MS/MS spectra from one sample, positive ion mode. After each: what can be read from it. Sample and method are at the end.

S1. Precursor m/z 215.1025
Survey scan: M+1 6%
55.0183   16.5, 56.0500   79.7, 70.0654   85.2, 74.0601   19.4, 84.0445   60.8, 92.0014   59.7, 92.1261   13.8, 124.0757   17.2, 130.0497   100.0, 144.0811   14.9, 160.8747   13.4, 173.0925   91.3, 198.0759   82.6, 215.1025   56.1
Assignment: The ion is C9H15N2O4+. Likely class: Carboxylic acids and derivatives. Retention time: 178 s. CE 53.
Fragment ions: 55.0183: C3H3O+ loss of C6H12N2O3; 56.0500: C3H6N+ loss of C6H9NO4; 70.0654: C4H8N+ loss of C5H7NO4; 74.0601: C3H8NO+ loss of C6H7NO3; 84.0445: C4H6NO+ loss of C5H9NO3; 92.0014: C4N2O+•; 124.0757: C7H10NO+ loss of C2H5NO3; 130.0497: C5H8NO3+ loss of C4H7NO; 173.0925: C7H13N2O3+ loss of C2H2O; 198.0759: C9H12NO4+ loss of NH3; 215.1025: C9H15N2O4+ precursor

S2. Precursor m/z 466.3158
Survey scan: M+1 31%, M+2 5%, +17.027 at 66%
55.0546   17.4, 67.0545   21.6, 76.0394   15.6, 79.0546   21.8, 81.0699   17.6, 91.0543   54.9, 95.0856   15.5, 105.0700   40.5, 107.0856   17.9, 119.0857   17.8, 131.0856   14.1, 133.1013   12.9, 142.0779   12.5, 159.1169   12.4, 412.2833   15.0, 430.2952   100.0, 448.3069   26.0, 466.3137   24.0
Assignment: The ion is C26H44NO6+. Likely class: Steroids and steroid derivatives. Retention time: 181 s. CE 53.
Fragment ions: 55.0546: C4H7+; 67.0545: C5H7+; 76.0394: C2H6NO2+; 79.0546: C6H7+; 81.0699: C6H9+; 91.0543: C7H7+; 95.0856: C7H11+; 105.0700: C8H9+; 107.0856: C8H11+; 119.0857: C9H11+; 131.0856: C10H11+; 133.1013: C10H13+; 142.0779: C11H10+•; 159.1169: C12H15+; 412.2833: C23H40O6+•; 430.2952: C26H40NO4+ loss of 2 H2O; 448.3069: C26H42NO5+ loss of H2O; 466.3137: C26H44NO6+ precursor

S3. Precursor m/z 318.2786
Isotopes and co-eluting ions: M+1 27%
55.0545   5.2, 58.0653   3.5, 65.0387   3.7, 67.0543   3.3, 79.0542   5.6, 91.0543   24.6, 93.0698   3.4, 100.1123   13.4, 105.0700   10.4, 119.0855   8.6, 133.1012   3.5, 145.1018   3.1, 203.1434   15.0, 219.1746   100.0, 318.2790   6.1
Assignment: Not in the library, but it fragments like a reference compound (CCNCc1cc(C(C)(C)C)c(O)c(C(C)(C)C)c1) offset by +54.0470 = +C4H6. So [M+H]+ of C21H35NO. The formula is firmer than the structure. Retention time: 191 s. CE 53.
Fragment ions: 55.0545: C4H7+; 65.0387: C5H5+; 67.0543: C5H7+; 79.0542: C6H7+; 91.0543: C7H7+; 93.0698: C7H9+; 100.1123: C6H14N+; 105.0700: C8H9+; 119.0855: C9H11+ loss of C12H25NO; 133.1012: C10H13+ loss of C11H23NO; 145.1018: C11H13+ loss of C10H23NO; 203.1434: C14H19O+ loss of C7H17N; 219.1746: C15H23O+ loss of C6H13N; 318.2790: C21H36NO+ precursor

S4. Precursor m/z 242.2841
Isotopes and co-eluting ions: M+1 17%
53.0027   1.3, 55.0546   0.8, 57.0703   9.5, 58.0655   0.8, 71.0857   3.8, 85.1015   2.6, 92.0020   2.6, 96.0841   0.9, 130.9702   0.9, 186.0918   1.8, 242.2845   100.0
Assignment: The ion is C16H36N+. Likely class: Organonitrogen compounds. Retention time: 204 s. CE 53.
Fragment ions: 55.0546: C4H7+ loss of C12H29N; 57.0703: C4H9+ loss of C12H27N; 58.0655: C3H8N+ loss of C13H28; 71.0857: C5H11+ loss of C11H25N; 85.1015: C6H13+ loss of C10H23N; 242.2845: C16H36N+ precursor

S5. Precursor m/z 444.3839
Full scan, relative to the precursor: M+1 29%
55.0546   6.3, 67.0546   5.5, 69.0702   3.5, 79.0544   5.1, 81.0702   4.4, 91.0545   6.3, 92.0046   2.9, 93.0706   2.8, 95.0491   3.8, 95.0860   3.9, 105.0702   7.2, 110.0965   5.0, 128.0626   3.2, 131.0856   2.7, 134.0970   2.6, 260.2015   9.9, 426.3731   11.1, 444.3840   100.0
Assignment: The ion is C29H50NO2+. Retention time: 250 s. CE 53.
Fragment ions: 55.0546: C4H7+; 67.0546: C5H7+; 69.0702: C5H9+; 79.0544: C6H7+; 81.0702: C6H9+; 91.0545: C7H7+; 93.0706: C7H9+; 95.0491: C6H7O+; 95.0860: C7H11+; 105.0702: C8H9+; 110.0965: C7H12N+; 128.0626: C10H8+•; 131.0856: C10H11+; 134.0970: C9H12N+; 260.2015: C17H26NO+ loss of C12H24O; 426.3731: C29H48NO+ loss of H2O; 444.3840: C29H50NO2+ precursor

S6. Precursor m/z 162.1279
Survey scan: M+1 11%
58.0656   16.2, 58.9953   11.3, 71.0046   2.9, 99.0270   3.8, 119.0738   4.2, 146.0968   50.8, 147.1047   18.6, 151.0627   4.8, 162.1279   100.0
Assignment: The ion is C11H16N+. Retention time: 250 s. CE 53.
Fragment ions: 58.0656: C3H8N+ loss of C8H8; 146.0968: C10H12N+ loss of CH4; 147.1047: C10H13N+•; 162.1279: C11H16N+ precursor

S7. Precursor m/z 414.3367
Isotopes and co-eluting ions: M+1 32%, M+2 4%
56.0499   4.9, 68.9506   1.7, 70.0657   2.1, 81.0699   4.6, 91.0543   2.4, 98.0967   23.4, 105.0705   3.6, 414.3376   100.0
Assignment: Likely formula C27H43NO2 ([M+H]+, ion C27H44NO2+). Retention time: 253 s. CE 53.
Candidates for C27H43NO2 [M+H]+, with the chance of each: Ziebeimine, CC1CCC2C(C)C3=C(CN2C1)C1CC2C(CC(O)C4CC(O)CCC42C)C1CC3 (16%); not listed (84%)
Fragment ions: 56.0499: C3H6N+; 70.0657: C4H8N+; 81.0699: C6H9+; 91.0543: C7H7+; 98.0967: C6H12N+; 105.0705: C8H9+; 414.3376: C27H44NO2+ precursor

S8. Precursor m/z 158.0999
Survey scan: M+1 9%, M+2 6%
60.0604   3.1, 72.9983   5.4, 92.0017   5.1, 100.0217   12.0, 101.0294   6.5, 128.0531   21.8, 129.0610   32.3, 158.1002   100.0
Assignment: The ion is C8H16NS+. Retention time: 253 s. CE 53.
Candidates for C8H15NS [M+H]+, with the chance of each: 2-pentan-3-yl-4,5-dihydro-1,3-thiazole, CCC(CC)C1=NCCS1 (12%); 2-butan-2-yl-5,6-dihydro-4H-1,3-thiazine, CCC(C)C1=NCCCS1 (5%); not listed (83%)
Fragment ions: 100.0217: C4H6NS+ loss of C4H10; 128.0531: C6H10NS+ loss of C2H6; 158.1002: C8H16NS+ precursor

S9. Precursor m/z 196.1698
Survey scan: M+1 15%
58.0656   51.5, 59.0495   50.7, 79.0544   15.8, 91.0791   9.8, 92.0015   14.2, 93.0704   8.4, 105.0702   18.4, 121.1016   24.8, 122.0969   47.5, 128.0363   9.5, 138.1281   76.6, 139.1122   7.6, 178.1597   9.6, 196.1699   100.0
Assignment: The ion is C12H22NO+. Retention time: 257 s. CE 53.
Fragment ions: 58.0656: C3H8N+ loss of C9H14O; 59.0495: C3H7O+ loss of C9H15N; 79.0544: C6H7+ loss of C6H15NO; 93.0704: C7H9+ loss of C5H13NO; 105.0702: C8H9+ loss of C4H13NO; 121.1016: C9H13+ loss of C3H9NO; 122.0969: C8H12N+ loss of C4H10O; 138.1281: C9H16N+ loss of C3H6O; 139.1122: C9H15O+ loss of C3H7N; 178.1597: C12H20N+ loss of H2O; 196.1699: C12H22NO+ precursor

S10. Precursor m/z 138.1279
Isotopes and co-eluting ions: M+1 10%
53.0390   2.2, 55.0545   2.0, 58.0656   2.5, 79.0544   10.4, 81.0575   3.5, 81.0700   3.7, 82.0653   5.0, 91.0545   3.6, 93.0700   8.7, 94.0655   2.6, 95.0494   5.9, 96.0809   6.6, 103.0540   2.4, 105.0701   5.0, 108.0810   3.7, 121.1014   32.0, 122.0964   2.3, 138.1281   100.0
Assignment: The ion is C9H16N+. Retention time: 259 s. CE 53.
Fragment ions: 53.0390: C4H5+ loss of C5H11N; 55.0545: C4H7+ loss of C5H9N; 58.0656: C3H8N+ loss of C6H8; 79.0544: C6H7+ loss of C3H9N; 81.0700: C6H9+ loss of C3H7N; 82.0653: C5H8N+ loss of C4H8; 93.0700: C7H9+ loss of C2H7N; 94.0655: C6H8N+ loss of C3H8; 96.0809: C6H10N+ loss of C3H6; 108.0810: C7H10N+ loss of C2H6; 121.1014: C9H13+ loss of NH3; 122.0964: C8H12N+ loss of CH4; 138.1281: C9H16N+ precursor

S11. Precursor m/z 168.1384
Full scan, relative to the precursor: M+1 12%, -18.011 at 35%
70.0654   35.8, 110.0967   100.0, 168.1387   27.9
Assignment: The ion is C10H18NO+. Retention time: 263 s. CE 53.
Fragment ions: 70.0654: C4H8N+ loss of C6H10O; 110.0967: C7H12N+ loss of C3H6O; 168.1387: C10H18NO+ precursor

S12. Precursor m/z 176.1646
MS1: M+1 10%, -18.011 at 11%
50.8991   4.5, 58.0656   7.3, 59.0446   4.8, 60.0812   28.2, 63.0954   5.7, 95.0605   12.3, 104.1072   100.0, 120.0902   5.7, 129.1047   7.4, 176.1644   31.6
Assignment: The ion is C9H22NO2+. Retention time: 270 s. CE 53.
Candidates for C9H22NO2 [M]+, with the chance of each: 2-(1-hydroxybutoxy)ethyl-trimethylazanium, CCCC(O)OCC[N+](C)(C)C (18%); CC(C)(CO)OCC[N+](C)(C)C (in silico) (5%); not listed (77%)
Fragment ions: 58.0656: C3H8N+ loss of C6H14O2; 60.0812: C3H10N+ loss of C6H12O2; 104.1072: C5H14NO+ loss of C4H8O; 176.1644: C9H22NO2+ precursor

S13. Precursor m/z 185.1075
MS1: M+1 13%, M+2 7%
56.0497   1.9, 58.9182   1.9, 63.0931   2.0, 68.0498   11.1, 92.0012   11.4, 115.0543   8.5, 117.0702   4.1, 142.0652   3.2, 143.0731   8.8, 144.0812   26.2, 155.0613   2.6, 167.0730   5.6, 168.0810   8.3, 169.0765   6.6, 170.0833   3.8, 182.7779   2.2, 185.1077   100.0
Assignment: The ion is C12H13N2+. Likely class: Harmala alkaloids. Retention time: 286 s. CE 53.
Fragment ions: 56.0497: C3H6N+ loss of C9H7N; 68.0498: C4H6N+ loss of C8H7N; 115.0543: C9H7+ loss of C3H6N2; 117.0702: C9H9+ loss of C3H4N2; 142.0652: C10H8N+ loss of C2H5N; 143.0731: C10H9N+•; 144.0812: C10H10N+ loss of C2H3N; 155.0613: C10H7N2+ loss of C2H6; 167.0730: C12H9N+•; 168.0810: C12H10N+ loss of NH3; 169.0765: C11H9N2+ loss of CH4; 170.0833: C11H10N2+•; 185.1077: C12H13N2+ precursor

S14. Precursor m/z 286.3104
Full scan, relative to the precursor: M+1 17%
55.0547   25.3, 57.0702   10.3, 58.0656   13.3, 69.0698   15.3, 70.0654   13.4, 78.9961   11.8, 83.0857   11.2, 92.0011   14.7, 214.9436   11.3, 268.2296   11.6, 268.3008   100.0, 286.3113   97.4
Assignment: Likely formula C18H39NO ([M+H]+, ion C18H40NO+). Retention time: 286 s. CE 53.
Fragment ions: 55.0547: C4H7+; 57.0702: C4H9+; 58.0656: C3H8N+; 69.0698: C5H9+; 70.0654: C4H8N+; 83.0857: C6H11+; 268.3008: C18H38N+ loss of H2O; 286.3113: C18H40NO+ precursor

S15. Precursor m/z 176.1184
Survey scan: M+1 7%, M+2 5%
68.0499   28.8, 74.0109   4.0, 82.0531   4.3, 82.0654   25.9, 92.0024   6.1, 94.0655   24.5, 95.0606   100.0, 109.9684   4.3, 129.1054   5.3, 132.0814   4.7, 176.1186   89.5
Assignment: Likely formula C10H13N3 ([M+H]+, ion C10H14N3+). Retention time: 286 s. CE 53.
Fragment ions: 68.0499: C4H6N+ loss of C6H8N2; 82.0654: C5H8N+ loss of C5H6N2; 94.0655: C6H8N+ loss of C4H6N2; 95.0606: C5H7N2+ loss of C5H7N; 132.0814: C9H10N+ loss of CH4N2; 176.1186: C10H14N3+ precursor

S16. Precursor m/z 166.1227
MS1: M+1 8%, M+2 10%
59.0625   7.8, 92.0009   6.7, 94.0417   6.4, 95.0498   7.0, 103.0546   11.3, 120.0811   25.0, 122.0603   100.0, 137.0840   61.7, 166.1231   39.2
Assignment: The ion is C10H16NO+. Retention time: 295 s. CE 53.
Fragment ions: 95.0498: C6H7O+ loss of C4H9N; 103.0546: C8H7+ loss of C2H9NO; 120.0811: C8H10N+ loss of C2H6O; 122.0603: C7H8NO+ loss of C3H8; 137.0840: C8H11NO+•; 166.1231: C10H16NO+ precursor

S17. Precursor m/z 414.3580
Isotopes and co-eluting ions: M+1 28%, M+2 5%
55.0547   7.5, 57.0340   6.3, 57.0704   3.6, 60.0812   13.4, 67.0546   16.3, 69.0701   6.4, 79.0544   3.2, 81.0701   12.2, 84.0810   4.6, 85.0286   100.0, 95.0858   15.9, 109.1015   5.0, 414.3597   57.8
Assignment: The ion is C24H48NO4+. Likely class: Fatty Acyls. Retention time: 312 s. CE 53.
Fragment ions: 55.0547: C4H7+; 57.0340: C3H5O+; 60.0812: C3H10N+; 67.0546: C5H7+; 69.0701: C5H9+; 81.0701: C6H9+; 84.0810: C5H10N+; 85.0286: C4H5O2+; 95.0858: C7H11+; 109.1015: C8H13+; 414.3597: C24H48NO4+ precursor

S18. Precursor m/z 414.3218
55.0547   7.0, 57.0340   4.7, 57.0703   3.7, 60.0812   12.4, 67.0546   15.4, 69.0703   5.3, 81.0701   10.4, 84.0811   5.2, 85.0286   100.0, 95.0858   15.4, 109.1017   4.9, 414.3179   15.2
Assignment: Likely formula C23H43NO5 ([M+H]+, ion C23H44NO5+). Likely class: Fatty Acyls. Retention time: 312 s. CE 53.
Fragment ions: 55.0547: C4H7+; 57.0340: C3H5O+; 60.0812: C3H10N+; 67.0546: C5H7+; 69.0703: C5H9+; 81.0701: C6H9+; 84.0811: C5H10N+; 85.0286: C4H5O2+; 95.0858: C7H11+; 109.1017: C8H13+; 414.3179: C23H44NO5+ precursor

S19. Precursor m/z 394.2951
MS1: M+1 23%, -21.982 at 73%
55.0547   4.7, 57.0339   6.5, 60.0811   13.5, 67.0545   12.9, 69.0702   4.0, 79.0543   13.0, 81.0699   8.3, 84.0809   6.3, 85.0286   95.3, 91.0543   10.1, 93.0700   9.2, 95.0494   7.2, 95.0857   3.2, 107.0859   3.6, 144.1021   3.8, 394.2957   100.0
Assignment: acylcarnitine; CAR 16:3; C23H39NO4; [M+H]+. Double-bond position and branching are not determined. Retention time: 315 s. CE 53.
Fragment ions: 55.0547: C4H7+; 57.0339: C3H5O+; 60.0811: C3H10N+; 67.0545: C5H7+; 69.0702: C5H9+; 79.0543: C6H7+; 81.0699: C6H9+; 84.0809: C5H10N+; 85.0286: C4H5O2+; 91.0543: C7H7+; 93.0700: C7H9+; 95.0494: C6H7O+; 394.2957: C23H40NO4+ precursor

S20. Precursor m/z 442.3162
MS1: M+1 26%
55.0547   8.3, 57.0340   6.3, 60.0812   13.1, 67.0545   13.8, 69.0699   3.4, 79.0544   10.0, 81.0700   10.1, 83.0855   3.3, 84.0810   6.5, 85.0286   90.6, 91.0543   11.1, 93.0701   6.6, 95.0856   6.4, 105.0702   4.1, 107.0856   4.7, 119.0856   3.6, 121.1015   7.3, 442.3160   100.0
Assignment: Level 3: CAR 17:2;O2 | C24H43NO6 | [M+H]+. The places of the oxygens and of any double bond are not determined. Retention time: 325 s. CE 53.
Fragment ions: 55.0547: C4H7+; 57.0340: C3H5O+; 60.0812: C3H10N+; 67.0545: C5H7+; 79.0544: C6H7+; 81.0700: C6H9+; 84.0810: C5H10N+; 85.0286: C4H5O2+; 91.0543: C7H7+; 93.0701: C7H9+; 95.0856: C7H11+; 105.0702: C8H9+; 107.0856: C8H11+; 119.0856: C9H11+; 121.1015: C9H13+; 442.3160: C24H44NO6+ precursor

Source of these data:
Source: Mus musculus
Acquired on: Thermo Q Exactive Orbitrap
Material: duodenum intestinal content
Sample: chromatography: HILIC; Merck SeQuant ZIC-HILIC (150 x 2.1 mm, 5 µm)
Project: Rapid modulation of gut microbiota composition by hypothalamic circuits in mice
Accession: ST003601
